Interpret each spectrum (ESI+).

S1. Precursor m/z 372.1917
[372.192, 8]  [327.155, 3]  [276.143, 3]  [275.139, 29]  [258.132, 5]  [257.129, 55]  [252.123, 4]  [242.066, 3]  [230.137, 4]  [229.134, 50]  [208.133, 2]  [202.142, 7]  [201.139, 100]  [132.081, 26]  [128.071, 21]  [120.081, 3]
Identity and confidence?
Ion C20H26N3O4+, likely [M+H]+ of C20H25N3O4; structure open. Likely class: Carboxylic acids and derivatives. Confidence 0.98. Observed at 2.8 min.
Peaks:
372.192 C20H26N3O4+ (precursor)
275.139 C15H19N2O3+ (C5H7NO lost)
257.129 C15H17N2O2+
229.134 C14H17N2O+
201.139 C13H17N2+
132.081 C9H10N+
128.071 C6H10NO2+

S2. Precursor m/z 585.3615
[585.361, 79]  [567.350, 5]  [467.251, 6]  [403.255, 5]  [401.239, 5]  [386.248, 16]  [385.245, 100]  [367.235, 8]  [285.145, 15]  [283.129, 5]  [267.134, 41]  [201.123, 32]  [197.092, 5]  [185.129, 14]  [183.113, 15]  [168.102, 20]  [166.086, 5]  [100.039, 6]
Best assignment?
dehydroxynocardamine, C27H48N6O8, [M+H]+, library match (level 2). SMILES O=C1CCC(=O)NCCCCCN(O)C(=O)CCC(=O)NCCCCCN(O)C(=O)CCC(=O)NCCCCCN1 A positional isomer or stereoisomer could give the same spectrum. Belongs to Phenylpropanoids and polyketides > Macrolactams. Observed at 2.8 min.
Peaks:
585.361 C27H49N6O8+ (precursor)
467.251 C22H35N4O7+
403.255 C18H35N4O6+
401.239 C18H33N4O6+
385.245 C18H33N4O5+
367.235 C18H31N4O4+
285.145 C13H21N2O5+
283.129 C13H19N2O5+
267.134 C13H19N2O4+
201.123 C9H17N2O3+
185.129 C9H17N2O2+
183.113 C9H15N2O2+
168.102 C9H14NO2+
166.086 C9H12NO2+
100.039 C4H6NO2+

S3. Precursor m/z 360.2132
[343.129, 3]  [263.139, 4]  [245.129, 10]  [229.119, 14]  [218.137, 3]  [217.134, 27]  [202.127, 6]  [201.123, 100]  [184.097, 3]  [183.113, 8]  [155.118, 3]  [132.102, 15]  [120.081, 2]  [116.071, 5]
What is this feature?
Ion C16H30N3O6+, likely [M+H]+ of C16H29N3O6; structure open. Confidence 0.99. Observed at 2.8 min.
Peaks:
245.129 C14H17N2O2+
229.119 C10H17N2O4+
217.134 C13H17N2O+
201.123 C9H17N2O3+
183.113 C9H15N2O2+
132.102 C6H14NO2+
116.071 C5H10NO2+

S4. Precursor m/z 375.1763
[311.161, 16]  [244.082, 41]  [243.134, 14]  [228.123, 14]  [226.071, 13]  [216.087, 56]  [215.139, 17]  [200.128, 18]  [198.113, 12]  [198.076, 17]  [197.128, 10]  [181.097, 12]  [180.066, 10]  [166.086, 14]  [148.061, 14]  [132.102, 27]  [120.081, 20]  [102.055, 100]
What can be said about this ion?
Ion C16H27N2O8+, likely [M+H]+ of C16H26N2O8; structure open. Likely class: Carboxylic acids and derivatives. Confidence 0.99. Observed at 2.8 min.
Peaks:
311.161 C15H23N2O5+ (CH2O2 + H2O lost)
244.082 C10H14NO6+
243.134 C11H19N2O4+
228.123 C11H18NO4+
226.071 C10H12NO5+
216.087 C9H14NO5+
215.139 C10H19N2O3+
200.128 C10H18NO3+
198.113 C10H16NO3+
198.076 C9H12NO4+
197.128 C10H17N2O2+
181.097 C9H13N2O2+
180.066 C9H10NO3+
166.086 C9H12NO2+
148.061 C5H10NO4+
132.102 C6H14NO2+
120.081 C8H10N+
102.055 C4H8NO2+

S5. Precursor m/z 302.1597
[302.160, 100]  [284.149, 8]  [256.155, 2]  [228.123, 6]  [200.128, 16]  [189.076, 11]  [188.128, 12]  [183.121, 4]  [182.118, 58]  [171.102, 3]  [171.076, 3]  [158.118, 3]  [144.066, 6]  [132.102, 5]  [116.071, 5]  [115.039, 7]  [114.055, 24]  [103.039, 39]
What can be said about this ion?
Ion formula C14H24NO6+; adduct and structure open. Confidence 0.99. Observed at 2.8 min.
Peaks:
302.160 C14H24NO6+ (precursor)
284.149 C14H22NO5+ (H2O lost)
228.123 C11H18NO4+ (C3H6O2 lost)
200.128 C10H18NO3+
189.076 C8H13O5+
188.128 C9H18NO3+
182.118 C10H16NO2+
171.102 C9H15O3+
158.118 C8H16NO2+
144.066 C6H10NO3+
132.102 C6H14NO2+
116.071 C5H10NO2+
115.039 C5H7O3+
114.055 C5H8NO2+
103.039 C4H7O3+

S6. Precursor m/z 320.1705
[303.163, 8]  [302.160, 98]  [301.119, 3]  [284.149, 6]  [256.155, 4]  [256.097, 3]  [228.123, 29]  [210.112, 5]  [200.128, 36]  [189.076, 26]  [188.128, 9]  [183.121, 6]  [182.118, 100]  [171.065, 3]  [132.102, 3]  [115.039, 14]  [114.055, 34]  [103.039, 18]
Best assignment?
Ion C14H26NO7+, likely [M+H]+ of C14H25NO7; structure open. Likely class: Carboxylic acids and derivatives. Confidence 1.00. Observed at 2.9 min.
Peaks:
302.160 C14H24NO6+ (H2O lost)
284.149 C14H22NO5+ (2 H2O lost)
228.123 C11H18NO4+ (C3H8O3 lost)
210.112 C11H16NO3+
200.128 C10H18NO3+
189.076 C8H13O5+
188.128 C9H18NO3+
182.118 C10H16NO2+
115.039 C5H7O3+
114.055 C5H8NO2+
103.039 C4H7O3+

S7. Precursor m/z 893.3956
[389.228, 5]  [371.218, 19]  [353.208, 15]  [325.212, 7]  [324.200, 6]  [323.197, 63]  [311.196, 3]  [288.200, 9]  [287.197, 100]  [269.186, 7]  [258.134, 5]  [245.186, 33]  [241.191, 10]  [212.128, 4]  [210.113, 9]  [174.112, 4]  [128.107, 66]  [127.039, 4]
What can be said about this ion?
No confident match or formula. Observed at 2.9 min.

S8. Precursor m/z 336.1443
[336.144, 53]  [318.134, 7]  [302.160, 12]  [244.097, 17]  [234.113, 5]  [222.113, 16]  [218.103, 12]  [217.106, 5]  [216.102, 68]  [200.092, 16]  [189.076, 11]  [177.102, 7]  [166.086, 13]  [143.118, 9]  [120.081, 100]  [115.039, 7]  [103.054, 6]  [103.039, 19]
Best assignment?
Ion formula C17H22NO6+; adduct and structure open. Confidence 0.97. Observed at 2.9 min.
Peaks:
336.144 C17H22NO6+ (precursor)
318.134 C17H20NO5+ (H2O lost)
244.097 C14H14NO3+ (C3H8O3 lost)
234.113 C13H16NO3+
222.113 C12H16NO3+
218.103 C9H16NO5+
216.102 C13H14NO2+
200.092 C9H14NO4+
189.076 C8H13O5+
166.086 C9H12NO2+
120.081 C8H10N+
115.039 C5H7O3+
103.054 C8H7+
103.039 C4H7O3+

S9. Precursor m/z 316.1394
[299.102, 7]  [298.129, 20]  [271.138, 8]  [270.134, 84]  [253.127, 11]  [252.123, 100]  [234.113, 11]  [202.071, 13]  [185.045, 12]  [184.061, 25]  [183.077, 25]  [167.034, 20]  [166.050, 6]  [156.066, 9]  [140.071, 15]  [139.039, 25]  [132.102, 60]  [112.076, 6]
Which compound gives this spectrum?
Ion C14H22NO7+, likely [M+H]+ of C14H21NO7; structure open. Likely class: Carboxylic acids and derivatives. Confidence 0.90. Observed at 2.9 min.
Peaks:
298.129 C14H20NO6+ (H2O lost)
270.134 C13H20NO5+ (CH2O2 lost)
252.123 C13H18NO4+ (CH2O2 + H2O lost)
234.113 C13H16NO3+ (CH6O4 lost)
202.071 C8H12NO5+
185.045 C8H9O5+
184.061 C8H10NO4+
167.034 C8H7O4+
166.050 C8H8NO3+
156.066 C7H10NO3+
140.071 C7H10NO2+
139.039 C7H7O3+
132.102 C6H14NO2+
112.076 C6H10NO+

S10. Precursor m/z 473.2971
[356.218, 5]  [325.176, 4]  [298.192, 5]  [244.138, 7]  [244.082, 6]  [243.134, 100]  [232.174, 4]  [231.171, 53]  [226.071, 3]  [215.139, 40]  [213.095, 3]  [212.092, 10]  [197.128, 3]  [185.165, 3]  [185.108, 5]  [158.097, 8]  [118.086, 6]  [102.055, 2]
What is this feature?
Ion C22H41N4O7+, likely [M+H]+ of C22H40N4O7; structure open. Confidence 0.98. Observed at 2.9 min.
Peaks:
356.218 C17H30N3O5+
244.082 C10H14NO6+
243.134 C11H19N2O4+
231.171 C11H23N2O3+
215.139 C10H19N2O3+
212.092 C10H14NO4+
185.108 C12H13N2+
158.097 C11H12N+
118.086 C5H12NO2+

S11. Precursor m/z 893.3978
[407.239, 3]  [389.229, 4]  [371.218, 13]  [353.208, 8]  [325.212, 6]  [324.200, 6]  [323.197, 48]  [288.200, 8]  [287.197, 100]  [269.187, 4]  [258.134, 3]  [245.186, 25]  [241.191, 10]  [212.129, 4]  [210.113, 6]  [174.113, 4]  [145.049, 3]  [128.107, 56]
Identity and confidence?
Unassigned. Observed at 2.9 min.

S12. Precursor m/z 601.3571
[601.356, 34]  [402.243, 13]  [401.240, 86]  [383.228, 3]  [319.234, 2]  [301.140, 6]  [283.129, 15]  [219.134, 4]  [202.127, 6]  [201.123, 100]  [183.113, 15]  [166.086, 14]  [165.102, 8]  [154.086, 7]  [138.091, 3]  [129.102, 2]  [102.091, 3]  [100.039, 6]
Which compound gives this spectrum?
[M+H]+ of deferrioxamine E (C27H48N6O9); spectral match. O=C1CCC(=O)N(O)CCCCCNC(=O)CCC(=O)N(O)CCCCCNC(=O)CCC(=O)N(O)CCCCCN1 A positional isomer or stereoisomer could give the same spectrum. (Phenylpropanoids and polyketides > Macrolactams). Observed at 2.9 min.
Peaks:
601.356 C27H49N6O9+ (precursor)
401.240 C18H33N4O6+
319.234 C14H31N4O4+
301.140 C13H21N2O6+
283.129 C13H19N2O5+
219.134 C9H19N2O4+
201.123 C9H17N2O3+
183.113 C9H15N2O2+
166.086 C9H12NO2+
165.102 C9H13N2O+
154.086 C8H12NO2+
138.091 C8H12NO+
102.091 C5H12NO+
100.039 C4H6NO2+

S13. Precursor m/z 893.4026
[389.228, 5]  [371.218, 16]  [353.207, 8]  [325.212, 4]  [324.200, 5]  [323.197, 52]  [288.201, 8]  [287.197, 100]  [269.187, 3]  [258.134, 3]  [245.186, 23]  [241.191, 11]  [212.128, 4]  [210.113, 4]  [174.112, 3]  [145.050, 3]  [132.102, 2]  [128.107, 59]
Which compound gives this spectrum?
Not annotated. Observed at 2.9 min.

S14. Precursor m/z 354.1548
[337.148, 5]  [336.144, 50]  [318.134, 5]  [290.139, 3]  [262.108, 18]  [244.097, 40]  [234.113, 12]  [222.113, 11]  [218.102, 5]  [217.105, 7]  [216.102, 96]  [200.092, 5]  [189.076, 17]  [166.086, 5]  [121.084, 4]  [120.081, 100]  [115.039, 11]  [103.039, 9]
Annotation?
Ion C17H24NO7+, likely [M+H]+ of C17H23NO7; structure open. Likely class: Carboxylic acids and derivatives. Confidence 1.00. Observed at 2.9 min.
Peaks:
336.144 C17H22NO6+ (H2O lost)
318.134 C17H20NO5+ (2 H2O lost)
262.108 C14H16NO4+ (C3H8O3 lost)
244.097 C14H14NO3+
234.113 C13H16NO3+
222.113 C12H16NO3+
218.102 C9H16NO5+
216.102 C13H14NO2+
200.092 C9H14NO4+
189.076 C8H13O5+
166.086 C9H12NO2+
120.081 C8H10N+
115.039 C5H7O3+
103.039 C4H7O3+

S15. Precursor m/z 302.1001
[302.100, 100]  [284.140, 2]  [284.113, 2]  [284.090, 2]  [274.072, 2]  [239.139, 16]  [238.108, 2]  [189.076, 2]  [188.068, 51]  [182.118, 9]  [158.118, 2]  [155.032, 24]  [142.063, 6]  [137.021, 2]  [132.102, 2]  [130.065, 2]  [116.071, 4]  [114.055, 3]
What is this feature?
Ion C14H17NNaO5+, likely [M+Na]+ of C14H17NO5; structure open. Likely class: Carboxylic acids and derivatives. Confidence 0.97. Observed at 3.0 min.
Peaks:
302.100 C14H17NNaO5+ (precursor)
238.108 C12H16NO4+ (C2HNaO lost)
189.076 C8H13O5+
188.068 C9H11NNaO2+
182.118 C10H16NO2+
155.032 C5H8NaO4+
142.063 C8H9NNa+
137.021 C5H6NaO3+
132.102 C6H14NO2+
116.071 C5H10NO2+
114.055 C5H8NO2+

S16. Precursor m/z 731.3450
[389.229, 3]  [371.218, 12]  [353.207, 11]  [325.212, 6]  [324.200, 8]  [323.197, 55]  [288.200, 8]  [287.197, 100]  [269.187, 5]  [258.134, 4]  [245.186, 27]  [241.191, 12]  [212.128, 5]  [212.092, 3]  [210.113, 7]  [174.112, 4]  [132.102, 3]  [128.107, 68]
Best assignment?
No confident match or formula. Observed at 3.0 min.

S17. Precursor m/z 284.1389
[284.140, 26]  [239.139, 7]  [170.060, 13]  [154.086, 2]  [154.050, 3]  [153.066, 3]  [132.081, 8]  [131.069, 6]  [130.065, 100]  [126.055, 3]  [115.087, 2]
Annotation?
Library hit: cyclo(L-Trp-L-Pro); C16H17N3O2; [M+H]+; O=C1NC(Cc2c[nH]c3ccccc23)C(=O)N2CCCC12. Isomers are not excluded. Belongs to Carboxylic acids and derivatives. Observed at 3.0 min.
Peaks:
284.140 C16H18N3O2+ (precursor)
170.060 C11H8NO+
153.066 C7H9N2O2+ (piece *C1NC(=O)C2CCCN2C1=O)
132.081 C9H10N+ (piece *Cc1c[nH]c2ccccc12)
130.065 C9H8N+ indolylmethyl (quinolinium)
115.087 C5H11N2O+

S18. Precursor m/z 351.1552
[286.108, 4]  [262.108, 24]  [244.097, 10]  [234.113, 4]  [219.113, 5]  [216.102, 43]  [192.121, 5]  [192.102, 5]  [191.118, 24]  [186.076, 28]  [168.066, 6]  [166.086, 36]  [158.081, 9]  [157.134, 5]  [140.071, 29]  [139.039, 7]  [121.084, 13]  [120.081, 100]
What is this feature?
Ion C17H23N2O6+, likely [M+H]+ of C17H22N2O6; structure open. Likely class: Carboxylic acids and derivatives. Confidence 1.00. Observed at 3.0 min.
Peaks:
286.108 C16H16NO4+ (CH7NO2 lost)
262.108 C14H16NO4+ (C3H7NO2 lost)
244.097 C14H14NO3+
234.113 C13H16NO3+
219.113 C12H15N2O2+
216.102 C13H14NO2+
192.102 C11H14NO2+
191.118 C11H15N2O+
186.076 C8H12NO4+
168.066 C8H10NO3+
166.086 C9H12NO2+
158.081 C7H12NO3+
157.134 C8H17N2O+
140.071 C7H10NO2+
139.039 C7H7O3+
120.081 C8H10N+

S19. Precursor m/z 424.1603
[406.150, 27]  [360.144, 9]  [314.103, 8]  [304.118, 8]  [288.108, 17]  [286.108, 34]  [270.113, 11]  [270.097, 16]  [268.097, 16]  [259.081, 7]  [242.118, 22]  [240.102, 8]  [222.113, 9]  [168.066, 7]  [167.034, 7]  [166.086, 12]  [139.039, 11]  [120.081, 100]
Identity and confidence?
Ion formula C20H26NO9+; adduct and structure open. Likely class: Carboxylic acids and derivatives. Confidence 1.00. Observed at 3.1 min.
Peaks:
406.150 C20H24NO8+ (H2O lost)
360.144 C19H22NO6+ (CH2O2 + H2O lost)
314.103 C17H16NO5+
304.118 C16H18NO5+
288.108 C12H18NO7+
286.108 C16H16NO4+
270.113 C16H16NO3+
270.097 C12H16NO6+
259.081 C11H15O7+
242.118 C15H16NO2+
240.102 C15H14NO2+
222.113 C12H16NO3+
168.066 C8H10NO3+
167.034 C8H7O4+
166.086 C9H12NO2+
139.039 C7H7O3+
120.081 C8H10N+

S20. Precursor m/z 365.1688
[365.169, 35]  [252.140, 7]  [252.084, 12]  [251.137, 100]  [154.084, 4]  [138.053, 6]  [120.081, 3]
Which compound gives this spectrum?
Ion C16H26N2NaO6+, likely [M+Na]+ of C16H26N2O6; structure open. Confidence 0.99. Observed at 3.1 min.
Peaks:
365.169 C16H26N2NaO6+ (precursor)
252.084 C10H15NNaO5+
251.137 C11H20N2NaO3+
138.053 C5H9NNaO2+

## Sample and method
Organism or sample type: Streptomyces mirabilis
Mass spectrometer: Q Exactive
Run details: method: C18 reverse phase, positive mode, Q Exactive; strain: Streptomyces mirabilis; medium: R2A; extract: methanol-water (1:1); material: culture supernatant
Project: Populus trees 153 microbial isolates
